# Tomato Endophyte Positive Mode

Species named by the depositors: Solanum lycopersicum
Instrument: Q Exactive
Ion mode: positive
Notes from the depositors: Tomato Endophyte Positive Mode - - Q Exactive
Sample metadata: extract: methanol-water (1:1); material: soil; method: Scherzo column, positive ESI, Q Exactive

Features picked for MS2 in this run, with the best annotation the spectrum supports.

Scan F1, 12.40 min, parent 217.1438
79.0546;236 (C6H7+)
83.0858;362 (C6H11+)
91.0544;151 (C7H7+)
93.0701;183 (C7H9+)
97.1014;999 (C7H13+)
107.0856;457 (C8H11+)
125.0963;995 (C8H13O+ (C3H8O3 lost))
135.0807;264 (C9H11O+ (C2H10O3 lost))
153.0912;216 (C9H13O2+ (C2H8O2 lost))
217.1410;242
Which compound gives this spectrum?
The ion is C11H21O4+.

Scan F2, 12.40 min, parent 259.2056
105.0700;413 (C8H9+)
117.0700;416 (C9H9+)
131.0857;529 (C10H11+)
133.1013;498 (C10H13+)
145.1014;455 (C11H13+)
159.1171;999 (C12H15+)
173.1328;587 (C13H17+ (C5H10O lost))
187.1484;430 (C14H19+ (C4H8O lost))
241.1954;400 (C18H25+ (H2O lost))
259.2058;839 (precursor)
Best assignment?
The ion is C18H27O+.

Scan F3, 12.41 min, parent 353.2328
81.0701;113 (C6H9+)
93.0700;105 (C7H9+)
97.1013;141 (C7H13+)
107.0857;111 (C8H11+)
125.0963;169 (C8H13O+)
127.0755;83 (C7H11O2+)
139.0755;999 (C8H11O2+)
189.1124;172 (C9H17O4+)
289.1798;136 (C18H25O3+ (C2H8O2 lost))
307.1906;274 (C18H27O4+ (C2H6O lost))
Annotation?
The ion is C20H33O5+.

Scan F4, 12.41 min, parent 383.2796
81.0701;259 (C6H9+)
83.0858;270 (C6H11+)
97.1013;752 (C7H13+)
107.0857;420 (C8H11+)
123.0806;999 (C8H11O+)
125.0962;818 (C8H13O+)
135.0805;290 (C9H11O+)
153.0913;286 (C9H13O2+)
217.1439;711 (C11H21O4+)
291.1953;576
What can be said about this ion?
The ion is C22H39O5+.

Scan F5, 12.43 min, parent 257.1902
117.0700;211 (C9H9+)
131.0857;591 (C10H11+)
143.0857;199 (C11H11+)
145.1014;999 (C11H13+)
157.1015;242 (C12H13+)
159.1171;314 (C12H15+ (C6H10O lost))
171.1170;264 (C13H15+ (C5H10O lost))
183.1170;175 (C14H15+ (C4H10O lost))
239.1797;334 (C18H23+ (H2O lost))
257.1902;590 (precursor)
Which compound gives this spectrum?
The ion is C18H25O+.

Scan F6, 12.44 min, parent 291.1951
79.0545;290 (C6H7+)
81.0701;435 (C6H9+)
91.0542;188 (C7H7+)
93.0701;192 (C7H9+)
119.0856;349 (C9H11+)
121.0651;183 (C8H9O+)
123.0806;189 (C8H11O+)
147.0806;234 (C10H11O+)
273.1850;357 (C18H25O2+ (H2O lost))
291.1953;999 (precursor)
Best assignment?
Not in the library, but it fragments like 8-[3-oxo-2-[(E)-pent-2-enyl]cyclopenten-1-yl]octanoic acid (CCC=CCC1=C(CCCCCCCC(=O)O)CCC1=O) offset by -2.0157 = -H2. So [M+H]+ of C18H26O3. Likely change: two fewer hydrogens (one more ring or double bond). The scaffold is a hypothesis. Possibly an in-source product of F4.

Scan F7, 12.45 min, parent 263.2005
79.0545;474 (C6H7+)
91.0544;394 (C7H7+)
93.0700;999 (C7H9+)
107.0857;339 (C8H11+)
119.0857;228 (C9H11+)
121.1013;594 (C9H13+)
133.1013;302 (C10H13+)
199.1483;204 (C15H19+ (C2H8O2 lost))
217.1591;158 (C15H21O+ (C2H6O lost))
263.2007;287 (precursor)
What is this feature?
The ion is C17H27O2+.

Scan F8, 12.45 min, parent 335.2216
79.0545;347 (C6H7+)
81.0701;446 (C6H9+)
83.0493;568 (C5H7O+)
93.0700;438 (C7H9+)
95.0857;341 (C7H11+)
105.0700;326 (C8H9+)
111.0442;608 (C6H7O2+)
271.1694;359 (C18H23O2+ (C2H8O2 lost))
289.1797;999 (C18H25O3+ (C2H6O lost))
335.2218;476 (precursor)
What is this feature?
The ion is C20H31O4+.

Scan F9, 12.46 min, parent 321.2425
81.0701;425 (C6H9+)
91.0544;238 (C7H7+)
93.0700;254 (C7H9+)
95.0856;273 (C7H11+)
105.0700;343 (C8H9+)
107.0857;284 (C8H11+)
119.0857;329 (C9H11+)
133.1014;337 (C10H13+)
275.2006;999 (C18H27O2+ (C2H6O lost))
321.2422;282 (precursor)
What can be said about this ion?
The ion is C20H33O3+.

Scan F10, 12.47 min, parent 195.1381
79.0545;423 (C6H7+)
81.0338;240 (C5H5O+)
81.0701;999 (C6H9+)
91.0544;322 (C7H7+)
93.0700;716 (C7H9+)
95.0856;398 (C7H11+)
107.0856;342 (C8H11+ (C4H8O2 lost))
135.1169;332 (C10H15+ (C2H4O2 lost))
149.1327;262 (C11H17+ (CH2O2 lost))
195.1381;249 (precursor)
Best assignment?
The ion is C12H19O2+. May be an in-source fragment.

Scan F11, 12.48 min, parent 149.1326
79.0545;305 (C6H7+ (C5H10 lost))
81.0701;686 (C6H9+ (C5H8 lost))
83.0857;48 (C6H11+ (C5H6 lost))
91.0544;75 (C7H7+ (C4H10 lost))
93.0700;593 (C7H9+ (C4H8 lost))
95.0856;102 (C7H11+ (C4H6 lost))
107.0493;86
107.0856;538 (C8H11+ (C3H6 lost))
121.1013;211 (C9H13+ (C2H4 lost))
149.1327;999 (precursor)
What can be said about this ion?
The ion is C11H17+.

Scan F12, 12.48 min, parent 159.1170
79.0545;47 (C6H7+ (C6H8 lost))
81.0701;47 (C6H9+ (C6H6 lost))
91.0543;121 (C7H7+ (C5H8 lost))
105.0700;138 (C8H9+ (C4H6 lost))
117.0700;440 (C9H9+ (C3H6 lost))
129.0699;35 (C10H9+ (C2H6 lost))
130.0779;45
131.0857;588 (C10H11+ (C2H4 lost))
144.0935;49
159.1171;999 (precursor)
What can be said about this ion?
The ion is C12H15+.
